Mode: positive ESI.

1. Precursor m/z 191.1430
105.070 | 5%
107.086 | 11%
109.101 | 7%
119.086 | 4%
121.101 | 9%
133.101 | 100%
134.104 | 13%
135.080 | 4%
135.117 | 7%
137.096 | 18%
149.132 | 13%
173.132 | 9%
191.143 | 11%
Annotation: The ion is C13H19O+. Estimated probability 1.00. RT 3.2 min.
Annotated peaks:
105.070: C8H9+ (C5H10O lost)
107.086: C8H11+ (C5H8O lost)
109.101: C8H13+ (C5H6O lost)
119.086: C9H11+ (C4H8O lost)
135.117: C10H15+ (C3H4O lost)
137.096: C9H13O+ (C4H6 lost)
149.132: C11H17+ (C2H2O lost)
173.132: C13H17+ (H2O lost)
191.143: C13H19O+ (precursor)

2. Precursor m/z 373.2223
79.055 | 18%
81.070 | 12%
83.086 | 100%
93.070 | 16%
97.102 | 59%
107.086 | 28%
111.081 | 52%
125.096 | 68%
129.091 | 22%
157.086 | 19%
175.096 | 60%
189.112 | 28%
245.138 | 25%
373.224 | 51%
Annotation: Level 4: C19H33O7+. RT 3.6 min.
Annotated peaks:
79.055: C6H7+
81.070: C6H9+
83.086: C6H11+
93.070: C7H9+
97.102: C7H13+
107.086: C8H11+
111.081: C7H11O+
129.091: C7H13O2+
157.086: C8H13O3+
175.096: C8H15O4+
189.112: C9H17O4+
245.138: C12H21O5+
373.224: C19H33O7+ (precursor)

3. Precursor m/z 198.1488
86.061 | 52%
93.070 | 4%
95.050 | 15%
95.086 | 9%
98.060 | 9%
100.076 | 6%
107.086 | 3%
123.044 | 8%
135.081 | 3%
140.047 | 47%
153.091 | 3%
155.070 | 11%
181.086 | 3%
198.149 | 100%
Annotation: The ion is C11H20NO2+. Estimated probability 0.99. RT 3.4 min.
Annotated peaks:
86.061: C4H8NO+
93.070: C7H9+
95.050: C6H7O+
95.086: C7H11+
98.060: C5H8NO+
100.076: C5H10NO+ (C6H10O lost)
107.086: C8H11+ (C3H9NO2 lost)
198.149: C11H20NO2+ (precursor)

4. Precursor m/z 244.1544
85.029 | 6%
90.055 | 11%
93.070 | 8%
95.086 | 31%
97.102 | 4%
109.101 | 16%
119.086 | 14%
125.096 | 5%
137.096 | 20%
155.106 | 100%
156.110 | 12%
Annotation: The ion is C12H22NO4+. Estimated probability 1.00. RT 3.2 min.
Annotated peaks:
85.029: C4H5O2+
90.055: C3H8NO2+
93.070: C7H9+
95.086: C7H11+
97.102: C7H13+
109.101: C8H13+
119.086: C9H11+
137.096: C9H13O+
155.106: C9H15O2+ (C3H7NO2 lost)

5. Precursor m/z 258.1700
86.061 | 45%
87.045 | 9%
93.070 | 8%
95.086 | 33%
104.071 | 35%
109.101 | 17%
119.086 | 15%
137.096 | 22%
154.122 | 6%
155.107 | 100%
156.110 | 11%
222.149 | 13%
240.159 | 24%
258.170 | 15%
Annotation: C13H24NO4+; most likely C13H23NO4 as [M+H]+. No structure assigned. Estimated probability 0.89. RT 3.1 min.
Annotated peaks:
86.061: C4H8NO+
87.045: C4H7O2+
93.070: C7H9+
95.086: C7H11+
104.071: C4H10NO2+
109.101: C8H13+
119.086: C9H11+
137.096: C9H13O+
154.122: C9H16NO+
155.107: C9H15O2+
222.149: C13H20NO2+ (2 H2O lost)
240.159: C13H22NO3+ (H2O lost)
258.170: C13H24NO4+ (precursor)

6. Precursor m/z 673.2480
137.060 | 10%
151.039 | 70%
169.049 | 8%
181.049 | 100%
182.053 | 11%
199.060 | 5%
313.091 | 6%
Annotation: The ion is C34H41O14+. Estimated probability 0.97. RT 3.2 min.
Annotated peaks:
137.060: C8H9O2+
151.039: C8H7O3+
169.049: C8H9O4+
181.049: C9H9O4+
199.060: C9H11O5+
313.091: C14H17O8+

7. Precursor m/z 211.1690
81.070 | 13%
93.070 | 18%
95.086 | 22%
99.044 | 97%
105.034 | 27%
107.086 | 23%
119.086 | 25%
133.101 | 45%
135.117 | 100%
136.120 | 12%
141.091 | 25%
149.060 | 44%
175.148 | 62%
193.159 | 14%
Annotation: The ion is C13H23O2+. Estimated probability 1.00. RT 3.6 min.
Annotated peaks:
81.070: C6H9+
93.070: C7H9+
95.086: C7H11+
99.044: C5H7O2+
107.086: C8H11+
135.117: C10H15+ (C3H8O2 lost)
141.091: C8H13O2+ (C5H10 lost)
175.148: C13H19+ (2 H2O lost)
193.159: C13H21O+ (H2O lost)

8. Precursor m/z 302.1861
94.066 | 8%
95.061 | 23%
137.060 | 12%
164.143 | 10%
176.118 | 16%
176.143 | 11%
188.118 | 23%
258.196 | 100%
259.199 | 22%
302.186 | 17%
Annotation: Formula only (level 4): C17H23N3O2, [M+H]+. RT 3.3 min.
Annotated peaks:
94.066: C6H8N+
95.061: C5H7N2+
137.060: C8H9O2+
164.143: C11H18N+
176.118: C10H14N3+
176.143: C12H18N+
188.118: C11H14N3+
258.196: C16H24N3+ (CO2 lost)
302.186: C17H24N3O2+ (precursor)

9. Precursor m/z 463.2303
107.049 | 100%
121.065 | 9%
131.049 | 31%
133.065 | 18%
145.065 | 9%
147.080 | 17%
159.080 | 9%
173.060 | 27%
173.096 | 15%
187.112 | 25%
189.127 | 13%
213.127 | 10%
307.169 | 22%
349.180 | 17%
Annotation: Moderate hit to 2-[1,7-bis(4-hydroxyphenyl)heptan-3-yloxy]-6-(hydroxymethyl)oxane-3,4,5-triol, OCC1OC(OC(CCCCc2ccc(O)cc2)CCc2ccc(O)cc2)C(O)C(O)C1O; C25H34O8 as [M+H]+. The formula is firmer than the structure. Class: Phenylpropanoids and polyketides / Diarylheptanoids. RT 3.3 min.
Annotated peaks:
107.049: C7H7O+
121.065: C8H9O+
131.049: C9H7O+
133.065: C9H9O+
145.065: C10H9O+
147.080: C10H11O+
159.080: C11H11O+
173.060: C11H9O2+
173.096: C12H13O+
187.112: C13H15O+
189.127: C13H17O+
213.127: C15H17O+
349.180: C23H25O3+

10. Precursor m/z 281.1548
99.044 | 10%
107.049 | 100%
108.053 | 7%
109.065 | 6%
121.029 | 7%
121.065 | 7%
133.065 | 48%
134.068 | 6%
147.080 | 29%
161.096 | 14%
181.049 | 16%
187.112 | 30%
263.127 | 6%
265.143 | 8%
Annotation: The ion is C19H21O2+. Estimated probability 0.98. RT 3.2 min.
Annotated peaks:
99.044: C5H7O2+
107.049: C7H7O+
109.065: C7H9O+
121.029: C7H5O2+
121.065: C8H9O+
133.065: C9H9O+
147.080: C10H11O+
161.096: C11H13O+
187.112: C13H15O+ (C6H6O lost)

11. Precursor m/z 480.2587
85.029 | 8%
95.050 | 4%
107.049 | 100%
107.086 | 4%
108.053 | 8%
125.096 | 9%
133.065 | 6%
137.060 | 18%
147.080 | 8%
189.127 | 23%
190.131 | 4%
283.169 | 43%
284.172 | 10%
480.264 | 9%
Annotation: Formula C25H34O8, ion [M+NH4]+. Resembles 2-[1,7-bis(4-hydroxyphenyl)heptan-3-yloxy]-6-(hydroxymethyl)oxane-3,4,5-triol (O(C(CCCCc1ccc(O)cc1)CCc1ccc(O)cc1)C1OC(CO)C(O)C(O)C1O) but not peak for peak; possibly an isomer. Compound class: Phenylpropanoids and polyketides / Diarylheptanoids. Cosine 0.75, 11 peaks. RT 3.4 min.
Annotated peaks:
85.029: C4H5O2+
107.049: C7H7O+
133.065: C9H9O+
147.080: C10H11O+
189.127: C13H17O+
283.169: C19H23O2+
480.264: C25H38NO8+ (precursor)

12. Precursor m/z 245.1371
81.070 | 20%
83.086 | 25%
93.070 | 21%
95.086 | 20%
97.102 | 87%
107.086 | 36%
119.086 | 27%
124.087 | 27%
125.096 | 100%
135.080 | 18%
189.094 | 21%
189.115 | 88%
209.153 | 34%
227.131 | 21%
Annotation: The ion is C12H21O5+. This ion alone may not settle the call. Estimated probability 0.96. RT 3.1 min.
Annotated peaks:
81.070: C6H9+
83.086: C6H11+
93.070: C7H9+
95.086: C7H11+
97.102: C7H13+
107.086: C8H11+
119.086: C9H11+

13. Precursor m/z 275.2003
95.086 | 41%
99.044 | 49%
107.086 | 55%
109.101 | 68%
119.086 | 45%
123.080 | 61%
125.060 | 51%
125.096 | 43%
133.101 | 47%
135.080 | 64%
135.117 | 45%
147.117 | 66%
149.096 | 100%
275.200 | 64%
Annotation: The ion is C18H27O2+. Estimated probability 1.00. RT 3.0 min.
Annotated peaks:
95.086: C7H11+
99.044: C5H7O2+
107.086: C8H11+
109.101: C8H13+
119.086: C9H11+
125.060: C7H9O2+
135.117: C10H15+
147.117: C11H15+
275.200: C18H27O2+ (precursor)

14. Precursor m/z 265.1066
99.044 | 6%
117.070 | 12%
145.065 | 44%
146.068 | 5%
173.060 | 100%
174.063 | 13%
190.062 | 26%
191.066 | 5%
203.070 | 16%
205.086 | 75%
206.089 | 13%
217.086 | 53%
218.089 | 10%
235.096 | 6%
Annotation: The ion is C14H17O5+. Estimated probability 1.00. RT 3.3 min.
Annotated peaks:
99.044: C5H7O2+
117.070: C9H9+
145.065: C10H9O+
173.060: C11H9O2+ (C3H8O3 lost)
190.062: C11H10O3+•
203.070: C12H11O3+ (C2H6O2 lost)
205.086: C12H13O3+ (C2H4O2 lost)
217.086: C13H13O3+ (CH4O2 lost)
235.096: C13H15O4+ (CH2O lost)

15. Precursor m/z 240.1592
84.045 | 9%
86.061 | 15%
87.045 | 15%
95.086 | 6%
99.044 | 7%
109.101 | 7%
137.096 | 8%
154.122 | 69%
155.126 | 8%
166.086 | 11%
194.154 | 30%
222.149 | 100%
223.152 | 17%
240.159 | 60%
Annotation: The ion is C13H22NO3+. Estimated probability 1.00. RT 3.1 min.
Annotated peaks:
84.045: C4H6NO+
86.061: C4H8NO+
87.045: C4H7O2+
95.086: C7H11+
99.044: C5H7O2+
109.101: C8H13+
137.096: C9H13O+
154.122: C9H16NO+ (C4H6O2 lost)
166.086: C9H12NO2+ (C4H10O lost)
194.154: C12H20NO+ (CH2O2 lost)
222.149: C13H20NO2+ (H2O lost)
240.159: C13H22NO3+ (precursor)

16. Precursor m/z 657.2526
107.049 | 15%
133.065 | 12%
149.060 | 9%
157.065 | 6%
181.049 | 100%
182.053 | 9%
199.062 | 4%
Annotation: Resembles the [M+H]+ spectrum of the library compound (O=C(CCc1ccc(O)cc1)CC(CCc1ccc(O)cc1)OC1OC(COC(=O)C=Cc2ccc(O)cc2)C(O)C(O)C1O, m/z 623.2487); the precursor differs by +H2O2. That gives C34H40O13 ([M+H]+). Most simply two hydroxyls across a double bond, position undetermined. Treat the relationship as a lead only. RT 3.4 min.
Annotated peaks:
107.049: C7H7O+
133.065: C9H9O+
149.060: C9H9O2+
157.065: C11H9O+
181.049: C9H9O4+

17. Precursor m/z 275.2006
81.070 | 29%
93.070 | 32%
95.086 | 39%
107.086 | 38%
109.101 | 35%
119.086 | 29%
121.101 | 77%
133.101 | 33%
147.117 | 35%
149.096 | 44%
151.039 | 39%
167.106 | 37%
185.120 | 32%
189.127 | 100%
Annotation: No confident match or formula. RT 3.3 min.

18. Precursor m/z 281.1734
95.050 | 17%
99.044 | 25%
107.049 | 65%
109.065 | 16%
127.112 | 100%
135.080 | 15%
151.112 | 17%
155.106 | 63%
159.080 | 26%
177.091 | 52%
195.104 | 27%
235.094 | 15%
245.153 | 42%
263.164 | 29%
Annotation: The ion is C16H25O4+. Estimated probability 0.99. RT 3.5 min.
Annotated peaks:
95.050: C6H7O+
99.044: C5H7O2+
107.049: C7H7O+
109.065: C7H9O+
127.112: C8H15O+
151.112: C10H15O+
155.106: C9H15O2+
177.091: C11H13O2+
245.153: C16H21O2+ (2 H2O lost)
263.164: C16H23O3+ (H2O lost)

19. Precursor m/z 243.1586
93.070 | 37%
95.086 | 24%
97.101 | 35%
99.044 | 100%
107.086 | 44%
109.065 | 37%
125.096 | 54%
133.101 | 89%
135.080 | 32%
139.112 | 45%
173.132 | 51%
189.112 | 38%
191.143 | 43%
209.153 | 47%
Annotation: C13H23O4+; most likely C13H22O4 as [M+H]+. No structure assigned. Estimated probability 0.92. RT 3.4 min.
Annotated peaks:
93.070: C7H9+
95.086: C7H11+
97.101: C7H13+
99.044: C5H7O2+
107.086: C8H11+
109.065: C7H9O+
139.112: C9H15O+
189.112: C9H17O4+ (C4H6 lost)

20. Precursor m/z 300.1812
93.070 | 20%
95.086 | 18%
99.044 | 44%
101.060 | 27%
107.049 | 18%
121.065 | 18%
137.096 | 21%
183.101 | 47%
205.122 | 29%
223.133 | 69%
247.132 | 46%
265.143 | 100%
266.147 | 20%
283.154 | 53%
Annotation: C15H26NO5+; most likely C15H22O5 as [M+NH4]+. No structure assigned. Estimated probability 0.98. RT 3.1 min.
Annotated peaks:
93.070: C7H9+
95.086: C7H11+
99.044: C5H7O2+
101.060: C5H9O2+
107.049: C7H7O+
121.065: C8H9O+
137.096: C9H13O+
183.101: C10H15O3+
205.122: C13H17O2+ (C2H9NO3 lost)
223.133: C13H19O3+ (C2H7NO2 lost)
247.132: C15H19O3+ (2 H2O + NH3 lost)
265.143: C15H21O4+ (H2O + NH3 lost)
283.154: C15H23O5+ (NH3 lost)

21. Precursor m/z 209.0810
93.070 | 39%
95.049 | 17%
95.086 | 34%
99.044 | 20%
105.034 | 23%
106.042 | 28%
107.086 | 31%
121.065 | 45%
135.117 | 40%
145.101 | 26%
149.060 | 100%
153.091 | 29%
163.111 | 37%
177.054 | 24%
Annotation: The ion is C11H13O4+. Estimated probability 1.00. RT 3.4 min.
Annotated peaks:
93.070: C7H9+
95.049: C6H7O+
95.086: C7H11+
99.044: C5H7O2+
105.034: C7H5O+
106.042: C7H6O+•
107.086: C8H11+
121.065: C8H9O+ (C3H4O3 lost)
149.060: C9H9O2+ (C2H4O2 lost)
177.054: C10H9O3+ (CH4O lost)

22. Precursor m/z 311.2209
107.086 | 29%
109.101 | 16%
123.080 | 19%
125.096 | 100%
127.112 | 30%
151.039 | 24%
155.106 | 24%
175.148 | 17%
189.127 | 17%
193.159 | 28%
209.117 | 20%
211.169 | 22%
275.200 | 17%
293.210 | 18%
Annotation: The ion is C18H31O4+. Estimated probability 1.00. RT 3.5 min.
Annotated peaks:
107.086: C8H11+
109.101: C8H13+
127.112: C8H15O+
151.039: C8H7O3+
155.106: C9H15O2+
175.148: C13H19+
193.159: C13H21O+
209.117: C12H17O3+
211.169: C13H23O2+
275.200: C18H27O2+ (2 H2O lost)
293.210: C18H29O3+ (H2O lost)

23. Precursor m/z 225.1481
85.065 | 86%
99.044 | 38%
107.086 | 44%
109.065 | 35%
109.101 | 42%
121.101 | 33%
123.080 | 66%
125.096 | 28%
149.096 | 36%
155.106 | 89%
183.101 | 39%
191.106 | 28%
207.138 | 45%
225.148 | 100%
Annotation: The ion is C13H21O3+. Estimated probability 1.00. RT 3.3 min.
Annotated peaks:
85.065: C5H9O+
99.044: C5H7O2+
107.086: C8H11+
109.065: C7H9O+
109.101: C8H13+
155.106: C9H15O2+ (C4H6O lost)
183.101: C10H15O3+ (C3H6 lost)
191.106: C12H15O2+ (CH6O lost)
207.138: C13H19O2+ (H2O lost)
225.148: C13H21O3+ (precursor)

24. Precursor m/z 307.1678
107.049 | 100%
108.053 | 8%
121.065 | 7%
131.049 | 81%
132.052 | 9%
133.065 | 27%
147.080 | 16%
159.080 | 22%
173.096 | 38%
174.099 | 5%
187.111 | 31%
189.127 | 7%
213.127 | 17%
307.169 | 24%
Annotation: The ion is C21H23O2+. Estimated probability 0.98. RT 3.3 min.
Annotated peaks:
107.049: C7H7O+
121.065: C8H9O+
131.049: C9H7O+
133.065: C9H9O+
147.080: C10H11O+
159.080: C11H11O+
173.096: C12H13O+
187.111: C13H15O+
189.127: C13H17O+
213.127: C15H17O+ (C6H6O lost)
307.169: C21H23O2+ (precursor)

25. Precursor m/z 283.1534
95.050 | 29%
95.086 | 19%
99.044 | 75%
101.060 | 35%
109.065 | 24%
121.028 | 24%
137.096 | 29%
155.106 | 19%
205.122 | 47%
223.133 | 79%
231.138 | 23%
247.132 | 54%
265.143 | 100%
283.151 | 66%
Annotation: No confident match or formula. RT 3.0 min.

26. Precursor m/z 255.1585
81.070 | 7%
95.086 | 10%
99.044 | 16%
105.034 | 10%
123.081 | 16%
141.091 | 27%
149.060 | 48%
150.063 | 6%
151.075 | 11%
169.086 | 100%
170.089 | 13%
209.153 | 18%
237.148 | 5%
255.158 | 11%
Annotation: C14H23O4+; most likely C14H22O4 as [M+H]+. No structure assigned. Estimated probability 0.94. RT 3.1 min.
Annotated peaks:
81.070: C6H9+
95.086: C7H11+
99.044: C5H7O2+
105.034: C7H5O+
141.091: C8H13O2+
151.075: C9H11O2+
169.086: C9H13O3+ (C5H10O lost)
209.153: C13H21O2+ (CH2O2 lost)
237.148: C14H21O3+ (H2O lost)
255.158: C14H23O4+ (precursor)

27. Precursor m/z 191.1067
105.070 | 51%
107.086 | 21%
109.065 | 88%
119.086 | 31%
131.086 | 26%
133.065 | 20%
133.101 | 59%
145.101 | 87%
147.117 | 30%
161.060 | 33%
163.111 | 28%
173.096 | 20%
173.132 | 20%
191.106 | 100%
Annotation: The ion is C12H15O2+. Estimated probability 1.00. RT 3.1 min.
Annotated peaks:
105.070: C8H9+ (C4H6O2 lost)
107.086: C8H11+ (C4H4O2 lost)
109.065: C7H9O+ (C5H6O lost)
119.086: C9H11+ (C3H4O2 lost)
131.086: C10H11+ (C2H4O2 lost)
133.065: C9H9O+ (C3H6O lost)
145.101: C11H13+ (CH2O2 lost)
147.117: C11H15+ (CO2 lost)
161.060: C10H9O2+ (C2H6 lost)
163.111: C11H15O+ (CO lost)
173.096: C12H13O+ (H2O lost)
191.106: C12H15O2+ (precursor)

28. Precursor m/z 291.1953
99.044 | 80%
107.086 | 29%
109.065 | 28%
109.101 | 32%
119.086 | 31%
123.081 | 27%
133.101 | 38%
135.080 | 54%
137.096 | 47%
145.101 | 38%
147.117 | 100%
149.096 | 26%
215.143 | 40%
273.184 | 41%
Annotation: C18H27O3+; most likely C18H26O3 as [M+H]+. No structure assigned. Estimated probability 0.80. RT 3.2 min.
Annotated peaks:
99.044: C5H7O2+
107.086: C8H11+
109.065: C7H9O+
109.101: C8H13+
119.086: C9H11+
137.096: C9H13O+
145.101: C11H13+
147.117: C11H15+
215.143: C15H19O+ (C3H8O2 lost)
273.184: C18H25O2+ (H2O lost)

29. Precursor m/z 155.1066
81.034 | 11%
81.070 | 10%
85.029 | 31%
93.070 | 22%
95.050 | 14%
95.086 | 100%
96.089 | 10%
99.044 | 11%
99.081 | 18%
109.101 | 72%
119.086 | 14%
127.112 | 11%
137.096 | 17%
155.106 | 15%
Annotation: The ion is C9H15O2+. Estimated probability 1.00. RT 3.3 min.
Annotated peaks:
81.034: C5H5O+ (C4H10O lost)
81.070: C6H9+ (C3H6O2 lost)
85.029: C4H5O2+ (C5H10 lost)
93.070: C7H9+ (C2H6O2 lost)
95.050: C6H7O+ (C3H8O lost)
95.086: C7H11+ (C2H4O2 lost)
99.044: C5H7O2+ (C4H8 lost)
99.081: C6H11O+ (C3H4O lost)
109.101: C8H13+ (CH2O2 lost)
119.086: C9H11+ (2 H2O lost)
127.112: C8H15O+ (CO lost)
137.096: C9H13O+ (H2O lost)
155.106: C9H15O2+ (precursor)

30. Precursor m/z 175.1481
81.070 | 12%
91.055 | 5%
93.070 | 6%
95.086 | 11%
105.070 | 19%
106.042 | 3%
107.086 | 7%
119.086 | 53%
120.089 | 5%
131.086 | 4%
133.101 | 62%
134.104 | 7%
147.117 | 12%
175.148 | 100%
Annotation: The ion is C13H19+. Estimated probability 1.00. RT 3.6 min.
Candidates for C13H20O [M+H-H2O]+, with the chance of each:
2,5,5-trimethyl-1,3,6,7-tetrahydronaphthalen-2-ol, CC1(O)CC=C2C(=CCCC2(C)C)C1 0.12
CC1=CC2=CC(O)CC(C)(C)C2CC1 (in silico) 0.03
something else 0.85
Annotated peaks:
81.070: C6H9+ (C7H10 lost)
91.055: C7H7+ (C6H12 lost)
93.070: C7H9+ (C6H10 lost)
95.086: C7H11+ (C6H8 lost)
105.070: C8H9+ (C5H10 lost)
107.086: C8H11+ (C5H8 lost)
119.086: C9H11+ (C4H8 lost)
131.086: C10H11+ (C3H8 lost)
147.117: C11H15+ (C2H4 lost)
175.148: C13H19+ (precursor)

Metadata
Listed for the study as a whole: Homo sapiens, environmental samples
MS platform: Orbitrap (Q-Exactive)
Study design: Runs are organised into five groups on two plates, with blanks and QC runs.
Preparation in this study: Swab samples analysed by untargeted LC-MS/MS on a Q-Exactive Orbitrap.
Run details: material: swab
